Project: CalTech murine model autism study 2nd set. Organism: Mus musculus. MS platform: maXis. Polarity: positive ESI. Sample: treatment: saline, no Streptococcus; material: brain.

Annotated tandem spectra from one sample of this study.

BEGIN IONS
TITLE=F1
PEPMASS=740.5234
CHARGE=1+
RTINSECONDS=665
125.000 5 C2H6O4P+
184.074 100 C5H15NO4P+
185.078 26
186.078 16
203.182 4
239.235 9
313.277 19 C22H35N+•
361.275 4 C23H37O3+
599.504 76 C39H67O4+
600.507 31
601.510 5
736.577 28
737.584 20
740.525 51 C41H75NO8P+ precursor
END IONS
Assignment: Ion formula C41H75NO8P+; adduct and structure open. Likely class: Glycerophospholipids. Estimated probability 1.00.

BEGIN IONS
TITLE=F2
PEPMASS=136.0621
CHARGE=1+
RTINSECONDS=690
94.943 5
117.961 6
119.035 17 C5H3N4+
136.063 100 C5H6N5+ precursor
END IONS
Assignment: Ion formula C5H6N5+; adduct and structure open. Estimated probability 1.00.

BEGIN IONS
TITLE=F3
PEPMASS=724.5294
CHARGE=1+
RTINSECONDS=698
121.099 4
133.104 5
184.074 100 C5H15NO4P+
203.182 8
269.235 5
361.275 36 C23H37O3+
362.280 9
364.262 10 C18H39NO4P+
583.506 11 C39H67O3+
721.596 5
724.529 31 C41H75NO7P+ precursor
END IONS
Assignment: Ion formula C41H75NO7P+; adduct and structure open. Likely class: Glycerophospholipids. Estimated probability 0.99.

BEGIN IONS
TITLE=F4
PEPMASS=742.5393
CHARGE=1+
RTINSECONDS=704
81.071 7 C6H9+
87.047 6
95.089 6
113.097 7 C7H13O+
125.000 10 C2H6O4P+
184.043 6
184.075 64 C12H10NO+
185.080 9
212.810 7
266.275 7
279.267 17 C19H35O+
385.292 6
599.506 13 C39H67O4+
600.509 7
601.518 100 C39H69O4+
602.530 35 C35H73NO4P+
603.523 17
605.498 17
703.463 15
704.478 7
734.583 8
742.543 40 C41H77NO8P+ precursor
END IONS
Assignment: Ion formula C41H77NO8P+; adduct and structure open. Likely class: Glycerophospholipids. Estimated probability 0.96.

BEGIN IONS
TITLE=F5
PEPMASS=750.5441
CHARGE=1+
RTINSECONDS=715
121.100 7 C9H13+
146.984 6 C4H4O4P+
147.116 6
184.075 20 C12H10NO+
203.182 9
292.302 9
305.282 7
330.281 10 C22H36NO+
361.275 76 C23H37O3+
362.276 26
363.284 6
387.294 11 C28H37N+•
390.279 36
391.278 9
464.324 6
484.287 7
609.524 29 C41H69O3+
610.531 18 C37H73NO3P+
704.466 6
747.519 7
748.527 6
750.546 100 C43H77NO7P+ precursor
END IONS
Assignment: Ion formula C43H77NO7P+; adduct and structure open. Likely class: Glycerophospholipids. Estimated probability 1.00.

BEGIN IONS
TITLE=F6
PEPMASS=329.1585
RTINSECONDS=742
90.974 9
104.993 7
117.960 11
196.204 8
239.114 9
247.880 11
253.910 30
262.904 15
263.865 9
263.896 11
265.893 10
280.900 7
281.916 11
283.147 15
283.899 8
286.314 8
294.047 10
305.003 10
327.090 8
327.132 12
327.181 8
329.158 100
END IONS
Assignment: Not annotated.

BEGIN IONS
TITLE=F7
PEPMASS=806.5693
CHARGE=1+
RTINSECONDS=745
184.074 100 C5H15NO4P+
185.078 6
806.570 52 C46H81NO8P+ precursor
END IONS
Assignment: Fragments are those of a phosphatidylcholine. Mass fits PC 38:6, C46H80NO8P, as [M+H]+.

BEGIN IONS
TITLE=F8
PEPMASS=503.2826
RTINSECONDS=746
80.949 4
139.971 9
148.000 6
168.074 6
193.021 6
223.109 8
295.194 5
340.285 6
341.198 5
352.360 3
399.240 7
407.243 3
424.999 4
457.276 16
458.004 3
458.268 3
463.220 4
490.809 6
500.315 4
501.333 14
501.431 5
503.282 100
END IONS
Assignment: No annotation.

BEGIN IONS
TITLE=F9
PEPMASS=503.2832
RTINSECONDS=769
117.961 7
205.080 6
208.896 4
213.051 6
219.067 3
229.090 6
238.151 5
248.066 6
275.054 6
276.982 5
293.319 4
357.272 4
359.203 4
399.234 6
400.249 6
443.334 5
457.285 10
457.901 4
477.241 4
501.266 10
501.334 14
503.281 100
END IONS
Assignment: No confident match or formula.

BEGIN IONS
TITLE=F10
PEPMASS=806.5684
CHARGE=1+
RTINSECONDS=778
184.074 100 C5H15NO4P+
185.078 7
806.567 29 C46H81NO8P+ precursor
END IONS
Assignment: PC 38:6, C46H80NO8P, [M+H]+; phosphatidylcholine by its class-specific fragments.

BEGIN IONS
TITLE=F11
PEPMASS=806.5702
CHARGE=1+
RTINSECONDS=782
184.074 100 C5H15NO4P+
185.079 6
806.570 30 C46H81NO8P+ precursor
END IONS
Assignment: PC 38:6, C46H80NO8P, [M+H]+; phosphatidylcholine by its class-specific fragments. Only the total of carbons and double bonds is known.

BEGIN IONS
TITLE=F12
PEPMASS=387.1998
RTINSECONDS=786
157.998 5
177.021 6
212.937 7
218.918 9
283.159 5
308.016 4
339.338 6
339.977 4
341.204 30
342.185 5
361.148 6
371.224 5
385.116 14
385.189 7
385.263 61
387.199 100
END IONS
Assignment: Unassigned.

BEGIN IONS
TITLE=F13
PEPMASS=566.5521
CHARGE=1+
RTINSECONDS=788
252.272 6
264.269 73 C18H34N+
265.274 19
282.282 20
530.535 7
548.542 100 C36H70NO2+
549.544 32
550.549 9
END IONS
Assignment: Lipid: Cer 18:1;O2/18:0 (C36H71NO3, [M+H]+).

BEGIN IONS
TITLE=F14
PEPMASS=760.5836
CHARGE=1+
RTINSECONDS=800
184.074 100 C5H15NO4P+
185.076 6
756.543 4
756.998 8
757.498 5
757.554 7
760.585 67 C42H83NO8P+ precursor
END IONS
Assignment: PC 34:1, C42H82NO8P, [M+H]+; phosphatidylcholine by its class-specific fragments. Only the total of carbons and double bonds is known.

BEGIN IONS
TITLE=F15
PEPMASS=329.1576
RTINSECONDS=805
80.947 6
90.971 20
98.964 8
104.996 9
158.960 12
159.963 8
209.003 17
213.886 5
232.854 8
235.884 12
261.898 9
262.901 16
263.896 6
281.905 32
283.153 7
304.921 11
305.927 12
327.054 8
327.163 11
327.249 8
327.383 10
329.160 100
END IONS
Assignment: Not annotated.

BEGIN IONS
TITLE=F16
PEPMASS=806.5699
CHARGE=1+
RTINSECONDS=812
184.074 100 C5H15NO4P+
264.270 7 C18H34N+
630.617 4
792.674 5
806.570 66 C46H81NO8P+ precursor
END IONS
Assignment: Level 3: PC 38:6 | C46H80NO8P | [M+H]+.

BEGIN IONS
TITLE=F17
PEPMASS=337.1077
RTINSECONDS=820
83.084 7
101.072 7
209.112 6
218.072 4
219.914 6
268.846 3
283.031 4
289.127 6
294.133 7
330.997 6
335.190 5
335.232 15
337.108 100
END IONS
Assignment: Unknown.

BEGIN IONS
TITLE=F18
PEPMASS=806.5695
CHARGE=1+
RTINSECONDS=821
125.002 5
184.075 100 C5H15NO4P+
185.077 7
264.270 23 C18H34N+
282.281 5 C18H36NO+
792.676 5
806.572 30 C46H81NO8P+ precursor
END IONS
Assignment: Lipid: PC 38:6 (C46H80NO8P, [M+H]+). Only the total of carbons and double bonds is known.

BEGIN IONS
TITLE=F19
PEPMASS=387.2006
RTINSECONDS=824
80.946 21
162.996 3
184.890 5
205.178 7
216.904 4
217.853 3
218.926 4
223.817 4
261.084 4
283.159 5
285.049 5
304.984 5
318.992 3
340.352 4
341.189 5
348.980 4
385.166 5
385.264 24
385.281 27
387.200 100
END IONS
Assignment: Unknown.

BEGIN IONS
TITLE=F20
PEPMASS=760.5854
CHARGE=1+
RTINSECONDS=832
184.074 100 C5H15NO4P+
185.077 4
756.489 4
756.540 5
756.995 7
757.499 8
757.547 7
758.548 4
760.585 70 C42H83NO8P+ precursor
END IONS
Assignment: Lipid: PC 34:1 (C42H82NO8P, [M+H]+).

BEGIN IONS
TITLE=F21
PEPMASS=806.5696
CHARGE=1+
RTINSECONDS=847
184.074 100 C5H15NO4P+
185.079 6
806.570 59 C46H81NO8P+ precursor
END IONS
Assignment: [M+H]+ of PC 38:6, C46H80NO8P (rule-based lipid annotation).

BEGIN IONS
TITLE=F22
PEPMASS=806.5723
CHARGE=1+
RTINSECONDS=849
124.999 6 C2H6O4P+
184.075 100 C12H10NO+
185.076 7
806.565 32 C46H81NO8P+ precursor
END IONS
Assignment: Fragments are those of a phosphatidylcholine. Mass fits PC 38:6, C46H80NO8P, as [M+H]+. Sum composition; the individual chains are not resolved.

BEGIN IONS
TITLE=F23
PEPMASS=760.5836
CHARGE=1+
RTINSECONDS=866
184.074 100 C5H15NO4P+
185.076 6
756.992 8
757.500 5
757.558 8
760.585 52 C42H83NO8P+ precursor
END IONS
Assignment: PC 34:1, C42H82NO8P, [M+H]+; phosphatidylcholine by its class-specific fragments.
